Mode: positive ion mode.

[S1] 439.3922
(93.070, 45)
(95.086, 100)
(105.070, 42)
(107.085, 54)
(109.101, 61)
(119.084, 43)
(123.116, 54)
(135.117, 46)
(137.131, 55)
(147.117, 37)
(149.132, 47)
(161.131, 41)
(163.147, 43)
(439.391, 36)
Ion formula probably C31H51O+. Confidence 0.87. Retention 16.9 min.
Peak formulas, by exact mass: 93.070 = C7H9+; 95.086 = C7H11+; 105.070 = C8H9+; 107.085 = C8H11+; 109.101 = C8H13+; 119.084 = C9H11+; 123.116 = C9H15+; 135.117 = C10H15+; 137.131 = C10H17+; 147.117 = C11H15+; 149.132 = C11H17+; 439.391 = C31H51O+ precursor
Candidates for C31H50O [M+H]+, with the chance of each: 15% C=CC12CCC(C(=C)C)C1C1CCC3C4(C)CCC(O)C(C)(C)C4CCC3(C)C1(C)CC2; 8% C=C(C)C(C)C=CC(C)C1CCC2(C)C3CCC4C(C)(C)C(O)CCC45CC35CCC12C; 77% something else

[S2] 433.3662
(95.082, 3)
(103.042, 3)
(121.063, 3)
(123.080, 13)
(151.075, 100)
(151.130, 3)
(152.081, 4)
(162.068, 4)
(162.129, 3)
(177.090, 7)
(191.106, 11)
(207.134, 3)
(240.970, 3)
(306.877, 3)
Ion C28H49O3+, likely [M+H]+ of C28H48O3; structure open. Likely class: Prenol lipids. Confidence 0.91. Retention 13.1 min.
Peak formulas, by exact mass: 123.080 = C8H11O+; 151.075 = C9H11O2+; 177.090 = C11H13O2+; 191.106 = C12H15O2+
Candidates for C28H48O3 [M+H]+, with the chance of each: 30% 13'-Hydroxy-gamma-tocopherol, Cc1c(O)cc2c(c1C)OC(C)(CCCC(C)CCCC(C)CCCC(C)CO)CC2; 4% Cc1cc(O)c(C)c2c1OC(C)(CCCC(C)CCCC(C)CCCC(C)CO)CC2 (in silico); 66% something else

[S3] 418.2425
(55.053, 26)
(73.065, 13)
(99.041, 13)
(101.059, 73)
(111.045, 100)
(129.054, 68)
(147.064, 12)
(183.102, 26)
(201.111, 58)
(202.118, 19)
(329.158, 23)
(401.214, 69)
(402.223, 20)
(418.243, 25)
Composition C20H36NO8+; not identified further. Confidence 1.00. Retention 3.5 min.
Peak formulas, by exact mass: 55.053 = C4H7+; 73.065 = C4H9O+; 101.059 = C5H9O2+; 111.045 = C6H7O2+; 129.054 = C6H9O3+; 147.064 = C6H11O4+; 183.102 = C10H15O3+; 201.111 = C10H17O4+; 329.158 = C16H25O7+ (C4H11NO lost); 401.214 = C20H33O8+ (NH3 lost); 402.223 = C20H34O8+•; 418.243 = C20H36NO8+ precursor

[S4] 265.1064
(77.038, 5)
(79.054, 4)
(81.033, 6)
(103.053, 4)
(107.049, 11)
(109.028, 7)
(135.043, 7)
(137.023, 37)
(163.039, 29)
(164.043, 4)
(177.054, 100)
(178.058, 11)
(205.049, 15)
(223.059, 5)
Ion C14H17O5+, likely [M+H]+ of C14H16O5; structure open. Confidence 0.98. Retention 3.1 min.
Peak formulas, by exact mass: 77.038 = C6H5+; 81.033 = C5H5O+; 107.049 = C7H7O+; 109.028 = C6H5O2+; 135.043 = C8H7O2+; 137.023 = C7H5O3+; 163.039 = C9H7O3+; 177.054 = C10H9O3+ (C4H8O2 lost); 205.049 = C11H9O4+ (C3H8O lost); 223.059 = C11H11O5+ (C3H6 lost)

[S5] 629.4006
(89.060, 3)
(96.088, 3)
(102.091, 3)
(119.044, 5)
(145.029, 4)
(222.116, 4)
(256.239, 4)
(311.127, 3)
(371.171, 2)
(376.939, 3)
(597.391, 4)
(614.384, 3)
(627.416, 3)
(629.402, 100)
Not annotated. Retention 13.3 min.

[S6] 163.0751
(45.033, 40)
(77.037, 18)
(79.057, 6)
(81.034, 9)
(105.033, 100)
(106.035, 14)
Composition C10H11O2+; not identified further. Confidence 1.00. Retention 5.7 min.
Peak formulas, by exact mass: 45.033 = C2H5O+; 77.037 = C6H5+ (C4H6O2 lost); 81.034 = C5H5O+ (C5H6O lost); 105.033 = C7H5O+ (C3H6O lost)
Candidates, with the chance of each: 27% Allyl benzoate, C=CCOC(=O)c1ccccc1 as [M+H]+; 11% Benzoylacetone, CC(=O)CC(=O)c1ccccc1 as [M+H]+; 6% 3-hydroxypropyl benzoate, O=C(OCCCO)c1ccccc1 as [M+H-H2O]+; 56% something else

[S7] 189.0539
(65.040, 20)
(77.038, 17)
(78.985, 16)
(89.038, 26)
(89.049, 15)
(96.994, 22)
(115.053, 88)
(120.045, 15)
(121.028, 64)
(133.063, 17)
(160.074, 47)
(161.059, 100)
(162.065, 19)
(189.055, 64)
Composition C11H9O3+; not identified further. May be an in-source fragment. Confidence 1.00. Retention 2.8 min.
Peak formulas, by exact mass: 77.038 = C6H5+; 89.038 = C7H5+; 115.053 = C9H7+ (C2H2O3 lost); 121.028 = C7H5O2+ (C4H4O lost); 161.059 = C10H9O2+ (CO lost); 189.055 = C11H9O3+ precursor

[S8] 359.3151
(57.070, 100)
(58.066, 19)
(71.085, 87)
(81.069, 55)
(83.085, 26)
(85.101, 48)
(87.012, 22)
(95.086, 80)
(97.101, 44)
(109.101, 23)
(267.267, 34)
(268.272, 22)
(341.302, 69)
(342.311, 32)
Ion C21H43O4+, likely [M+H]+ of C21H42O4; structure open. Likely class: Glycerolipids. Confidence 0.94. Retention 13.6 min.
Peak formulas, by exact mass: 57.070 = C4H9+; 71.085 = C5H11+; 81.069 = C6H9+; 83.085 = C6H11+; 85.101 = C6H13+; 95.086 = C7H11+; 97.101 = C7H13+; 109.101 = C8H13+; 267.267 = C18H35O+ (C3H8O3 lost)

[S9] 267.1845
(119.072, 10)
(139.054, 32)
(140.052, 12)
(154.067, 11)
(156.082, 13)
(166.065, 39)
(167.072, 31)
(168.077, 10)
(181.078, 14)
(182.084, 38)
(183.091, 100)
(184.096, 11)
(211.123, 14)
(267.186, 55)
Ion C18H23N2+, likely [M+H]+ of C18H22N2; structure open. Confidence 0.91. Retention 5.3 min.
Peak formulas, by exact mass: 119.072 = C8H9N+•; 139.054 = C11H7+; 166.065 = C12H8N+; 167.072 = C12H9N+•; 182.084 = C12H10N2+•; 183.091 = C12H11N2+ (C6H12 lost); 211.123 = C14H15N2+ (C4H8 lost); 267.186 = C18H23N2+ precursor

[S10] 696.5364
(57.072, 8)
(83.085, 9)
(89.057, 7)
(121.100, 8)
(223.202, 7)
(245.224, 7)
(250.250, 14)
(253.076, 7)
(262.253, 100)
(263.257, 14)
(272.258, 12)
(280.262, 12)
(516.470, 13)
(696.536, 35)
Ion C40H74NO8+, likely [M+H]+ of C40H73NO8; structure open. Likely class: Sphingolipids. Confidence 0.91. Retention 15.2 min.
Peak formulas, by exact mass: 83.085 = C6H11+; 121.100 = C9H13+; 262.253 = C18H32N+; 272.258 = C16H34NO2+; 280.262 = C18H34NO+; 696.536 = C40H74NO8+ precursor

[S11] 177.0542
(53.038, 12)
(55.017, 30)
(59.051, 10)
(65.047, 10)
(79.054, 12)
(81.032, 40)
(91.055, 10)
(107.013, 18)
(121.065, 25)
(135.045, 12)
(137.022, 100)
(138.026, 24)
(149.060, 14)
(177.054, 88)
Composition C10H9O3+; not identified further. Confidence 1.00. Retention 3.1 min.
Peak formulas, by exact mass: 53.038 = C4H5+; 55.017 = C3H3O+; 79.054 = C6H7+ (C4H2O3 lost); 81.032 = C5H5O+ (C5H4O2 lost); 91.055 = C7H7+ (C3H2O3 lost); 121.065 = C8H9O+ (C2O2 lost); 135.045 = C8H7O2+ (C2H2O lost); 137.022 = C7H5O3+ (C3H4 lost); 149.060 = C9H9O2+ (CO lost); 177.054 = C10H9O3+ precursor

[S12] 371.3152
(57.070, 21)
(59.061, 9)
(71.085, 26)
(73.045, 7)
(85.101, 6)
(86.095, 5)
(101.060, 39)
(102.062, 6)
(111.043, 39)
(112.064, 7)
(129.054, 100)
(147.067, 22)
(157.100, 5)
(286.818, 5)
Tentative: Di(2-ethylhexyl) adipate (C22H42O4, [M+H]+), CCCCC(CC)COC(=O)CCCCC(=O)OCC(CC)CCCC, or a close isomer. (Lipids and lipid-like molecules > Fatty Acyls). Retention 14.3 min.
Peak formulas, by exact mass: 57.070 = C4H9+; 71.085 = C5H11+; 101.060 = C5H9O2+; 111.043 = C6H7O2+; 129.054 = C6H9O3+

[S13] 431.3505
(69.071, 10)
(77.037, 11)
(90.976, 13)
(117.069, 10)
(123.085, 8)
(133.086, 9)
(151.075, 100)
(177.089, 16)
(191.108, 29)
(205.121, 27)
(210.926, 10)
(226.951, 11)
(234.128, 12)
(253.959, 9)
Composition C28H47O3+; not identified further. Confidence 0.96. Retention 10.5 min.
Peak formulas, by exact mass: 69.071 = C5H9+; 77.037 = C6H5+; 117.069 = C9H9+; 151.075 = C9H11O2+; 191.108 = C12H15O2+; 205.121 = C13H17O2+

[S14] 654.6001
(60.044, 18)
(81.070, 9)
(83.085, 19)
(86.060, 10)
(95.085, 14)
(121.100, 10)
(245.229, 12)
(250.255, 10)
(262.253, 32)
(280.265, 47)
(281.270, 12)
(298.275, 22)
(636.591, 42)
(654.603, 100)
Ion formula probably C40H80NO5+. Confidence 0.83. Retention 17.0 min.
Peak formulas, by exact mass: 60.044 = C2H6NO+; 81.070 = C6H9+; 83.085 = C6H11+; 86.060 = C4H8NO+; 95.085 = C7H11+; 262.253 = C18H32N+; 280.265 = C18H34NO+; 298.275 = C18H36NO2+; 636.591 = C40H78NO4+ (H2O lost); 654.603 = C40H80NO5+ precursor

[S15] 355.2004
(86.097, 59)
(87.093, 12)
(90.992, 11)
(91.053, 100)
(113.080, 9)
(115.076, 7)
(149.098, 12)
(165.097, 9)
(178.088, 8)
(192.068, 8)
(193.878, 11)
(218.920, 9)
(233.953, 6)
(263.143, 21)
Composition C21H27N2O3+; not identified further. Confidence 0.90. Retention 5.0 min.
Peak formulas, by exact mass: 86.097 = C5H12N+; 87.093 = C4H11N2+; 91.053 = C7H7+; 115.076 = C6H11O2+; 263.143 = C19H19O+ (C2H8N2O2 lost)

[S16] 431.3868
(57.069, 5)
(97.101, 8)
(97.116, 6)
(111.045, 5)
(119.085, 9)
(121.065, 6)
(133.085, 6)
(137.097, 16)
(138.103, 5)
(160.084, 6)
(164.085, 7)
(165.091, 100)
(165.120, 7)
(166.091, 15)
Composition C29H51O2+; not identified further. Confidence 0.99. Retention 16.8 min.
Peak formulas, by exact mass: 57.069 = C4H9+; 97.101 = C7H13+; 111.045 = C6H7O2+; 119.085 = C9H11+; 121.065 = C8H9O+; 165.091 = C10H13O2+

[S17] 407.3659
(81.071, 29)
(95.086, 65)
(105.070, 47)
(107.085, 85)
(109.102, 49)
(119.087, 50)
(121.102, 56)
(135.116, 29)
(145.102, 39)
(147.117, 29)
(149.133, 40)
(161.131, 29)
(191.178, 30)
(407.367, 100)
Composition C30H47+; not identified further. Confidence 0.93. Retention 17.1 min.
Peak formulas, by exact mass: 95.086 = C7H11+; 105.070 = C8H9+; 107.085 = C8H11+; 121.102 = C9H13+; 135.116 = C10H15+; 145.102 = C11H13+; 147.117 = C11H15+; 149.133 = C11H17+; 191.178 = C14H23+; 407.367 = C30H47+ precursor

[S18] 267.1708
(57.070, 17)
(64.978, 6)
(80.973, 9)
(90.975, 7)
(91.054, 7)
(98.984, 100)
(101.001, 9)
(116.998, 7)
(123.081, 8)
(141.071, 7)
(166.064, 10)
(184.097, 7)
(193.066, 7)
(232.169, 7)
Ion C12H28O4P+, likely [M+H]+ of C12H27O4P; structure open. Likely class: Organic phosphoric acids and derivatives. Confidence 0.93. Retention 6.4 min.
Peak formulas, by exact mass: 57.070 = C4H9+; 80.973 = H2O3P+; 91.054 = C7H7+; 98.984 = H4O4P+; 123.081 = C8H11O+
Candidates for C12H27O4P [M+H]+, with the chance of each: 24% Tributyl phosphate, CCCCOP(=O)(OCCCC)OCCCC; 6% Triisobutyl phosphate, CC(C)COP(=O)(OCC(C)C)OCC(C)C; 70% something else

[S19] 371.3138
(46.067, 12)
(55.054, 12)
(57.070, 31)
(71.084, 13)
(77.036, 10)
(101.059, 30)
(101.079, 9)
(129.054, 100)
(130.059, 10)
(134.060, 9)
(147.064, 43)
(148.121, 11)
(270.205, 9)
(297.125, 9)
Composition C22H43O4+; not identified further. Confidence 0.98. Retention 16.7 min.
Peak formulas, by exact mass: 55.054 = C4H7+; 57.070 = C4H9+; 101.059 = C5H9O2+; 129.054 = C6H9O3+

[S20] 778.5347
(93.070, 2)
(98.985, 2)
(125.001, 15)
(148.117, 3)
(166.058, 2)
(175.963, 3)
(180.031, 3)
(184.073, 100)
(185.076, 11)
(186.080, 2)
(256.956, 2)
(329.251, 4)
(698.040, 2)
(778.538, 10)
[M+H]+ of PC 36:6, C44H76NO8P (rule-based lipid annotation). Only the total of carbons and double bonds is known. Retention 14.9 min.
Peak formulas, by exact mass: 184.073 = C5H15NO4P+; 778.538 = C44H77NO8P+ precursor

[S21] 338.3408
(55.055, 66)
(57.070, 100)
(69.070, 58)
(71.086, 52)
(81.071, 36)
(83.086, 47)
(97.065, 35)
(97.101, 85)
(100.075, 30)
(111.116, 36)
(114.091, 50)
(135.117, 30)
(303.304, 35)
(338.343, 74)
[M+H]+ of FA 22:1 amide, C22H43NO. Confidence 0.92. Retention 14.5 min.
Peak formulas, by exact mass: 55.055 = C4H7+; 57.070 = C4H9+; 69.070 = C5H9+; 71.086 = C5H11+; 81.071 = C6H9+; 83.086 = C6H11+; 97.065 = C6H9O+; 97.101 = C7H13+; 100.075 = C5H10NO+; 111.116 = C8H15+; 114.091 = C6H12NO+; 135.117 = C10H15+; 303.304 = C22H39+ (H2O + NH3 lost); 338.343 = C22H44NO+ precursor

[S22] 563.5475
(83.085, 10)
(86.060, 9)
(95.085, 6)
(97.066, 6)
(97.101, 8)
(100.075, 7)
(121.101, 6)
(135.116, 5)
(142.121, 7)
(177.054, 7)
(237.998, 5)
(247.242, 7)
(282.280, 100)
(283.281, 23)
Composition C36H71N2O2+; not identified further. Likely class: Fatty Acyls. Confidence 1.00. Retention 12.5 min.
Peak formulas, by exact mass: 83.085 = C6H11+; 86.060 = C4H8NO+; 95.085 = C7H11+; 97.101 = C7H13+; 100.075 = C5H10NO+; 121.101 = C9H13+; 135.116 = C10H15+; 247.242 = C18H31+; 282.280 = C18H36NO+

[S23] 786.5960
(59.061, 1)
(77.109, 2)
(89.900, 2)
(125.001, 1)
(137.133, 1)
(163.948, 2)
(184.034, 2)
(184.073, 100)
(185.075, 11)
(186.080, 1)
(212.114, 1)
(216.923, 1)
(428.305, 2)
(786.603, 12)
Lipid: PC 36:2 (C44H84NO8P, [M+H]+). Sum composition; the individual chains are not resolved. Retention 16.9 min.
Peak formulas, by exact mass: 184.073 = C5H15NO4P+; 786.603 = C44H85NO8P+ precursor

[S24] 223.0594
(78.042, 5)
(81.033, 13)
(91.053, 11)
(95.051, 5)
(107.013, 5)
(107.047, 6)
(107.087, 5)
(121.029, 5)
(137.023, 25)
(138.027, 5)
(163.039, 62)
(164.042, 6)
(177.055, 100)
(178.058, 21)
Ion C11H11O5+, likely [M+H]+ of C11H10O5; structure open. Confidence 0.95. Retention 3.1 min.
Peak formulas, by exact mass: 81.033 = C5H5O+; 91.053 = C7H7+; 121.029 = C7H5O2+; 137.023 = C7H5O3+ (C4H6O2 lost); 163.039 = C9H7O3+ (C2H4O2 lost); 177.055 = C10H9O3+ (CH2O2 lost)

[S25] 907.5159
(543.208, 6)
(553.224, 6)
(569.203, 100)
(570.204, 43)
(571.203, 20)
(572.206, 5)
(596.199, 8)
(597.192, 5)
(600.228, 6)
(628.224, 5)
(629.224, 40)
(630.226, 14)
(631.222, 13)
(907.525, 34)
Unassigned. Retention 16.6 min.

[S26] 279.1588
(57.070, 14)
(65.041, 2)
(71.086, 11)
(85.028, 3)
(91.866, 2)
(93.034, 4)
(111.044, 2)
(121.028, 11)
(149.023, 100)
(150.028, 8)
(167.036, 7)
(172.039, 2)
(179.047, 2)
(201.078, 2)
Ion C16H23O4+, likely [M+H]+ of C16H22O4; structure open. Likely class: Benzene and substituted derivatives. Confidence 0.98. Retention 14.1 min.
Peak formulas, by exact mass: 57.070 = C4H9+; 71.086 = C5H11+; 121.028 = C7H5O2+; 149.023 = C8H5O3+

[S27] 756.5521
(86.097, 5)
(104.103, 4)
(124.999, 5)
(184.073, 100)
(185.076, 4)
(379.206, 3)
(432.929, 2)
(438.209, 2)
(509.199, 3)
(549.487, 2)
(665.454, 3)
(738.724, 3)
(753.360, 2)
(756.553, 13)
Level 3: PC 34:3 | C42H78NO8P | [M+H]+. Sum composition; the individual chains are not resolved. Retention 16.0 min.
Peak formulas, by exact mass: 86.097 = C5H12N+; 124.999 = C2H6O4P+; 184.073 = C5H15NO4P+; 756.553 = C42H79NO8P+ precursor

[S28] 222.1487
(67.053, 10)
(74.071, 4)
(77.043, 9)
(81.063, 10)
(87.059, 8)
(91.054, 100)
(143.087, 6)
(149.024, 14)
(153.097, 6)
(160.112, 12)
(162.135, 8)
Composition C13H20NO2+; not identified further. Confidence 0.97. Retention 13.9 min.
Peak formulas, by exact mass: 91.054 = C7H7+; 160.112 = C11H14N+ (C2H6O2 lost)

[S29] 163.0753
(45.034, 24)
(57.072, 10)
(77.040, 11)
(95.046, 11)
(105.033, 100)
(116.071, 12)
Ion C10H11O2+, likely [M+H]+ of C10H10O2; structure open. Confidence 0.96. Retention 13.1 min.
Peak formulas, by exact mass: 45.034 = C2H5O+; 105.033 = C7H5O+ (C3H6O lost)
Candidates for C10H10O2 [M+H]+, with the chance of each: 44% Benzoylacetone, CC(=O)CC(=O)c1ccccc1; 13% 1-(7-methoxycyclohepta-1,3,4,6-tetraen-1-yl)ethanone, COC1=CC=C=CC=C1C(C)=O; 11% Allyl benzoate, C=CCOC(=O)c1ccccc1; 32% something else

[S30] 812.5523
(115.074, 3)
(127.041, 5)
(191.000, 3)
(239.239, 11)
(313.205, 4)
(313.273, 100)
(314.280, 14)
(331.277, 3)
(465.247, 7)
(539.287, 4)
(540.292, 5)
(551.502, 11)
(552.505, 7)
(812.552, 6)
Lipid: SQDG 16:0_16:0 (C41H78O12S, [M+NH4]+). The spectrum gives chain length, not branching or attachment site. Retention 15.5 min.
Peak formulas, by exact mass: 313.273 = C19H37O3+; 551.502 = C35H67O4+; 812.552 = C41H82NO12S+ precursor

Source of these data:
Organism: Nepenthes x ventrata
MS platform: Bruker Daltonics maXis series
Preparation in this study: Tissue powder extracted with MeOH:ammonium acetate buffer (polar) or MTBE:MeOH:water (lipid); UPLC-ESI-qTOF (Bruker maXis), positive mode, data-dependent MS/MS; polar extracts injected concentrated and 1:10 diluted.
Sample metadata: material: leaf blade; method: diluted 1:10 injection, positive mode; time: 72 h; treatment: untreated (no prey); extract: non-polar (MTBE)
Project: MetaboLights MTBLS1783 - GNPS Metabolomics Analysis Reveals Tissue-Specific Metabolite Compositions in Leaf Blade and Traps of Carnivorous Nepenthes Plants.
Tags: GNPS Metabolomics MetaboLights
Repository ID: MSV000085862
